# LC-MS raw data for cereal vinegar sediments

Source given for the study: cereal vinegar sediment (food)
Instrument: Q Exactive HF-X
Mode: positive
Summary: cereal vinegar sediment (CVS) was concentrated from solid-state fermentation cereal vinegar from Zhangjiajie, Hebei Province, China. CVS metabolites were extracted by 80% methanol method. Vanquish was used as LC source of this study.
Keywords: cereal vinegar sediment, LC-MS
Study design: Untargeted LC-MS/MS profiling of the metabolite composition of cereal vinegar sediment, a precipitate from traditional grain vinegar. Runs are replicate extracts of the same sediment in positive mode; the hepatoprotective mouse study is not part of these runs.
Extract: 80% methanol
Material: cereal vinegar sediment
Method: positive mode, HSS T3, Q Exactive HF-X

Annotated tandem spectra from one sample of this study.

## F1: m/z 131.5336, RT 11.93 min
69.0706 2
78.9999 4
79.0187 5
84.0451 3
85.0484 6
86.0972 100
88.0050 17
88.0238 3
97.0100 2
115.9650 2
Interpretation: Unknown.

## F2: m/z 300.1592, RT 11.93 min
80.0501 6 C5H6N+
106.0656 11 C7H8N+
108.0814 7 C7H10N+
150.0918 100 C9H12NO+
198.0922 10 C13H12NO+
254.1536 26
272.1644 6
282.1137 7
282.1489 10
300.1597 35 C18H22NO3+ (precursor)
Interpretation: Composition C18H22NO3+; not identified further. (p = 0.99)

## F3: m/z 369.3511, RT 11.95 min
81.0707 23 C6H9+
95.0862 34 C7H11+
109.1019 35 C8H13+
123.1173 19 C9H15+
135.1173 31 C10H15+
147.1173 55 C11H15+
149.1331 22 C11H17+
161.1330 47 C12H17+
175.1489 20 C13H19+
369.3524 100 C27H45+ (precursor)
Interpretation: Composition C27H45+; not identified further. (p = 1.00)

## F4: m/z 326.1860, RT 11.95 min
86.0972 41 C5H12N+
116.0714 28 C5H10NO2+
132.1023 21 C6H14NO2+
144.0813 56 C10H10N+
156.0813 82 C11H10N+
158.0970 56 C11H12N+
196.0763 100 C13H10NO+
255.0771 36
280.0973 15
326.1878 72 C19H24N3O2+ (precursor)
Interpretation: Likely formula C19H23N3O2 ([M+H]+, ion C19H24N3O2+). Likely class: Indoles and derivatives. (p = 0.99)

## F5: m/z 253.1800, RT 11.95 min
55.0551 5 C4H7+
57.0708 4
81.0343 8 C5H5O+
85.0656 6 C5H9O+
165.0916 12 C10H13O2+ (loss of C5H12O)
168.1023 3
193.1229 100 C12H17O2+ (loss of C3H8O)
194.1264 6
235.1339 22
236.1304 3
Interpretation: Likely formula C15H24O3 ([M+H]+, ion C15H25O3+). (p = 0.96)

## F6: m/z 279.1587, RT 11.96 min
67.0551 64 C5H7+
81.0706 100 C6H9+
85.1019 30 C6H13+
95.0863 100 C7H11+
109.0292 35 C6H5O2+
109.1017 49 C8H13+
113.0964 33 C7H13O+
123.1176 34 C9H15+
137.1332 32 C10H17+
251.0824 30
Interpretation: Likely formula C16H22O4 ([M+H]+, ion C16H23O4+). (p = 0.95)

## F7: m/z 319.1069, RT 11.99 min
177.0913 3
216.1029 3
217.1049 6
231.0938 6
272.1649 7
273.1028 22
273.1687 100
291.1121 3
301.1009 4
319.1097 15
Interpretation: Not annotated.

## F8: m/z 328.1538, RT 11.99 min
80.0502 9 C5H6N+
106.0656 5 C7H8N+
150.0918 100 C9H12NO+
178.0873 32 C10H12NO2+
282.1154 6
282.1487 20
300.1606 58 C18H22NO3+ (loss of CO)
310.1077 5
310.1438 7
328.1542 22 C19H22NO4+ (precursor)
Interpretation: Composition C19H22NO4+; not identified further. (p = 0.99)

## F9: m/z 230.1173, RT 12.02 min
82.0659 6 C5H8N+
91.0550 8 C7H7+
98.0608 4 C5H8NO+
121.0654 12 C8H9O+
131.0497 8 C9H7O+ (loss of C5H9NO)
184.0849 13
184.1127 48 C13H14N+ (loss of CH2O2)
202.1232 11 C13H16NO+ (loss of CO)
212.0770 9
230.1189 100 C14H16NO2+ (precursor)
Interpretation: Composition C14H16NO2+; not identified further. (p = 0.98)

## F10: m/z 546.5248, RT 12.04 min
52.9073 5
252.2693 16 C17H34N+
262.2535 11 C18H32N+
264.2691 100 C18H34N+
282.2798 14 C18H36NO+
306.1484 5
510.0930 15
511.0962 4
528.1077 10
533.4730 4
Interpretation: Fragments are those of a ceramide. Mass fits Cer 18:1;O2/18:1, C36H69NO3, as [M+H-H2O]+. Double-bond positions are not determined.

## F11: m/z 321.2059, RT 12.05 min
95.0863 19 C7H11+
109.1020 17 C8H13+
125.0603 19 C7H9O2+
137.0966 17 C9H13O+
153.0917 20 C9H13O2+
178.1230 19
247.1701 38 C16H23O2+ (loss of C3H6O2)
303.1970 40 C19H27O3+ (loss of H2O)
303.2337 18
321.2077 100 C19H29O4+ (precursor)
Interpretation: Composition C19H29O4+; not identified further. (p = 1.00)

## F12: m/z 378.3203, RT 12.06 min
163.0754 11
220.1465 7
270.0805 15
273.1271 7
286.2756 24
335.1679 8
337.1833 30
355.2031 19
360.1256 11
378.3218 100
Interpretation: Unknown.

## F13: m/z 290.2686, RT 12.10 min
57.0708 6 C4H9+
58.0660 4 C3H8N+
71.0863 5 C5H11+
74.0607 6 C3H8NO+
106.0869 6 C4H12NO2+
109.0292 4
122.0818 8 C4H12NO3+
242.2488 24 C15H32NO+ (loss of CH4O2)
244.1341 6
290.2696 100 C16H36NO3+ (precursor)
Interpretation: Composition C16H36NO3+; not identified further. (p = 0.97).
Candidates, with the chance of each: 16-hydroxypalmitic acid, O=C(O)CCCCCCCCCCCCCCCO as [M+NH4]+ 14%; hydroxyhexadecanoate, CCCCCCCCCCCCCCC(O)C(=O)O as [M+NH4]+ 6%; N,N-bis(2-hydroxyethyl)dodecan-1-amine oxide, CCCCCCCCCCCC[N+]([O-])(CCO)CCO as [M+H]+ 4%; none of these 76%

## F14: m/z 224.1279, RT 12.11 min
94.0658 12 C6H8N+
101.9505 6
136.1124 8 C9H14N+ (loss of C3H4O3)
141.9591 10
150.1281 39 C10H16N+ (loss of C2H2O3)
165.1028 8
178.1231 43 C11H16NO+ (loss of CH2O2)
182.1180 6 C10H16NO2+ (loss of C2H2O)
196.1336 100 C11H18NO2+ (loss of CO)
200.9728 8
Interpretation: Composition C12H18NO3+; not identified further. (p = 1.00)

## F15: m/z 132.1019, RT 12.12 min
69.0708 4
78.9996 7
79.0184 4
86.0972 100 C5H12N+ (loss of CH2O2)
88.0050 23
89.0028 11
111.0208 3
115.9649 3
132.1027 4 C6H14NO2+ (precursor)
Interpretation: Likely formula C6H13NO2 ([M+H]+, ion C6H14NO2+). Likely class: Carboxylic acids and derivatives. (p = 0.98).
Candidates for C6H13NO2 [M+H]+, with the chance of each: Leucine, CC(C)CC(N)C(=O)O 7%; Isoleucine, CCC(C)C(N)C(=O)O 6%; Norleucine, CCCCC(N)C(=O)O 4%; none of these 83%

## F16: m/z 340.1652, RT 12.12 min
169.0655 18 C12H9O+
197.0605 31 C13H9O2+
199.0872 22 C12H11N2O+
209.0720 10 C13H9N2O+
211.1236 10 C14H15N2+
227.0823 66 C13H11N2O2+
241.1343 100 C15H17N2O+ (loss of C4H5NO2)
294.1609 18 C18H20N3O+ (loss of CH2O2)
309.2334 19
340.1639 19 C19H22N3O3+ (precursor)
Interpretation: Likely formula C19H21N3O3 ([M+H]+, ion C19H22N3O3+). (p = 0.84).
Candidates for C19H21N3O3 [M+H]+, with the chance of each: CCC(C)C(NC(=O)c1cc2c([nH]c3ccccc32)c(C)n1)C(=O)O 7%; Cc1nc(C(=O)NC(CC(C)C)C(=O)O)cc2c1[nH]c1ccccc12 5%; none of these 88%

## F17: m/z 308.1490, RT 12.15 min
121.0286 5 C7H5O2+
149.0598 8 C9H9O2+
163.0759 100 C10H11O2+
164.0787 5
211.1244 5
234.1494 6 C14H20NO2+ (loss of C2H2O3)
245.0479 6
262.1473 15
267.0691 9
281.0830 5
Interpretation: Composition C16H22NO5+; not identified further. (p = 0.93)

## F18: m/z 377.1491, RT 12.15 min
155.0855 6 C12H11+
218.1190 7 C13H16NO2+
223.0165 8
245.1294 15 C14H17N2O2+
246.0804 9
263.1413 5
289.0986 13 C18H13N2O2+ (loss of C4H8O2)
331.1452 99 C21H19N2O2+ (loss of CH2O2)
333.1607 8 C21H21N2O2+ (loss of CO2)
377.1519 100 C22H21N2O4+ (precursor)
Interpretation: Best formula C22H20N2O4 as [M+H]+; not identified further.

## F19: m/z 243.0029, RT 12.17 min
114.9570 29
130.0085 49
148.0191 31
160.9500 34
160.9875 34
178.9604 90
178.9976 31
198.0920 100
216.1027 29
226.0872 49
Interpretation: Not annotated.

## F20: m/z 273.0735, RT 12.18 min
155.9751 7
190.9455 6
191.0708 100 C11H11O3+ (loss of C2H3NaO2)
208.9554 10
213.0528 14 C11H10NaO3+ (loss of C2H4O2)
228.1383 5
254.2485 9
255.1108 6
255.2105 6
273.0729 39 C13H14NaO5+ (precursor)
Interpretation: Likely formula C13H14O5 ([M+Na]+, ion C13H14NaO5+). (p = 0.95)

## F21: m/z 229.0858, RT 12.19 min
95.0863 19
121.0289 100 C7H5O2+
151.0870 62
183.0811 45 C13H11O+ (loss of CH2O2)
187.0758 19 C12H11O2+ (loss of C2H2O)
193.0977 45
201.0915 16 C13H13O2+ (loss of CO)
211.0761 25 C14H11O2+ (loss of H2O)
211.1089 20
229.0872 86 C14H13O3+ (precursor)
Interpretation: Composition C14H13O3+; not identified further. (p = 1.00)

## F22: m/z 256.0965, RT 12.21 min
108.0451 18 C6H6NO+
131.0495 11 C9H7O+
178.1060 10
188.1073 10
200.1075 46 C13H14NO+ (loss of C2O2)
210.0919 9 C14H12NO+ (loss of CH2O2)
228.1025 14 C14H14NO2+ (loss of CO)
233.0971 11
238.1277 8
256.0971 100 C15H14NO3+ (precursor)
Interpretation: Composition C15H14NO3+; not identified further. (p = 1.00)

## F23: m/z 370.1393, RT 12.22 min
81.0706 44 C6H9+
95.0862 60 C7H11+
109.1018 65 C8H13+
135.1173 57 C10H15+
147.1173 100 C11H15+
149.1330 36
161.1329 78
175.1486 34
257.0562 49 C13H9N2O4+
324.1342 32
Interpretation: Best formula C19H19N3O5 as [M+H]+; not identified further.

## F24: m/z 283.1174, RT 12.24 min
57.0706 11 C4H9+
71.0862 9 C5H11+
81.0706 9 C6H9+
83.0863 10 C6H11+
89.0604 14 C4H9O2+
95.0862 9 C7H11+
119.0497 100 C8H7O+
137.0600 10 C8H9O2+
188.0715 8
238.0979 16
Interpretation: Likely formula C14H18O6 ([M+H]+, ion C14H19O6+). (p = 0.98)

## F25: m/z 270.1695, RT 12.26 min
86.0608 3 C4H8NO+
88.0765 4 C4H10NO+
137.0603 4 C8H9O2+
141.0916 11 C8H13O2+
154.1231 54 C9H16NO+
167.1071 10 C10H15O2+
224.1652 32 C13H22NO2+ (loss of CH2O2)
242.1535 7
247.0487 4
270.1712 100 C14H24NO4+ (precursor)
Interpretation: Likely formula C14H23NO4 ([M+H]+, ion C14H24NO4+). (p = 0.84)

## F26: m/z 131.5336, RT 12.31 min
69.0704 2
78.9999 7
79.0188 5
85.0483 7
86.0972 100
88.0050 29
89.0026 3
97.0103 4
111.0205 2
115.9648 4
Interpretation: Not annotated.

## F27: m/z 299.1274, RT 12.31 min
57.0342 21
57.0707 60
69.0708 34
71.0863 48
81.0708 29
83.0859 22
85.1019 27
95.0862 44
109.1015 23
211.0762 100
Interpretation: No confident match or formula.

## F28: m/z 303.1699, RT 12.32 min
136.0999 30 C8H12N2+•
137.1078 100 C8H13N2+
179.1185 9 C10H15N2O+
180.1263 3
243.1504 3
258.1488 4
260.1512 4
275.1766 5 C16H23N2O2+ (loss of CO)
285.1603 25 C17H21N2O2+ (loss of H2O)
303.1709 67 C17H23N2O3+ (precursor)
Interpretation: Composition C17H23N2O3+; not identified further. (p = 0.99)

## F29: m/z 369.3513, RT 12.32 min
81.0706 23 C6H9+
95.0862 31 C7H11+
109.1017 38 C8H13+
135.1174 37 C10H15+
147.1172 57 C11H15+
149.1329 20 C11H17+
161.1330 46 C12H17+
175.1488 21 C13H19+
215.1801 17 C16H23+
369.3521 100 C27H45+ (precursor)
Interpretation: Composition C27H45+; not identified further. (p = 1.00)

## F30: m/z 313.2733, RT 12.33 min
57.0343 27 C3H5O+
57.0707 88 C4H9+
69.0706 19 C5H9+
71.0863 69 C5H11+
81.0707 26 C6H9+
83.0863 26 C6H11+
85.1019 47 C6H13+
95.0862 40 C7H11+
109.1018 21 C8H13+
313.2749 100 C19H37O3+ (precursor)
Interpretation: Composition C19H37O3+; not identified further. Likely class: Glycerolipids. (p = 1.00)

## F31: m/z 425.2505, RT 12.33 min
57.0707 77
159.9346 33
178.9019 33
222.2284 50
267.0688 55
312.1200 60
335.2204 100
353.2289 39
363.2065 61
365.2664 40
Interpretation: Unknown.

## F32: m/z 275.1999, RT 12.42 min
81.0703 11 C6H9+
95.0858 15 C7H11+
105.0701 11 C8H9+
119.0857 13 C9H11+
133.1013 18 C10H13+
147.1168 17 C11H15+
162.0915 15
176.1069 16
257.1907 16 C18H25O+ (loss of H2O)
275.2033 100 C18H27O2+ (precursor)
Interpretation: Composition C18H27O2+; not identified further. (p = 1.00)

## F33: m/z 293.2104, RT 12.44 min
67.0551 32 C5H7+
69.0707 31 C5H9+
81.0706 47 C6H9+
95.0498 30 C6H7O+
95.0862 55 C7H11+
107.0862 32 C8H11+
109.1019 36 C8H13+
149.0964 35 C10H13O+
151.1122 42 C10H15O+
275.2018 100 C18H27O2+ (loss of H2O)
Interpretation: Composition C18H29O3+; not identified further. May be an in-source fragment. (p = 0.99)

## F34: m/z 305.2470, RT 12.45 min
69.0706 18 C5H9+
81.0705 18 C6H9+
95.0497 43 C6H7O+
95.0863 21 C7H11+
109.0654 100 C7H9O+
109.1018 18 C8H13+
122.0817 19
123.1174 18 C9H15+
209.1915 31 C14H25O+ (loss of C6H8O)
257.2671 72
Interpretation: Composition C20H33O2+; not identified further. (p = 0.99)

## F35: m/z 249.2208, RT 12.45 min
67.0549 14 C5H7+
81.0707 23 C6H9+
95.0861 19 C7H11+
109.1014 15 C8H13+
121.1016 14 C9H13+
135.1174 12 C10H15+
137.0968 22 C9H13O+
231.1447 14
231.2111 17 C17H27+ (loss of H2O)
249.2211 100 C17H29O+ (precursor)
Interpretation: Composition C17H29O+; not identified further. (p = 0.99)

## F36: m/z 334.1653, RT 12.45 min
219.0892 6
220.0973 17 C12H14NO3+
220.8652 7
232.0977 37 C13H14NO3+
271.2831 15
272.2867 11
288.1274 5
288.1602 100 C17H22NO3+ (loss of CH2O2)
289.1613 7
316.2278 33
Interpretation: Likely formula C18H23NO5 ([M+H]+, ion C18H24NO5+). Likely class: Carboxylic acids and derivatives. (p = 0.93)

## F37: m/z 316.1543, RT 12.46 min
60.0452 100 C2H6NO+
98.9849 23
109.0290 11 C6H5O2+
134.0815 16 C5H12NO3+
214.0874 12 C13H12NO2+
228.1023 13 C14H14NO2+ (loss of C4H8O2)
256.2640 12
270.1492 43 C17H20NO2+ (loss of CH2O2)
280.2639 20
298.2742 18
Interpretation: Composition C18H22NO4+; not identified further. (p = 1.00)

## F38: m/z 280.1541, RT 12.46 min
81.0704 6 C6H9+
95.0859 7 C7H11+
109.0286 6 C6H5O2+
117.9600 11
149.0602 100 C9H9O2+
150.0634 4
161.0599 5 C10H9O2+
195.1128 8
215.9280 7
234.1487 4
Interpretation: Composition C15H22NO4+; not identified further. (p = 1.00)
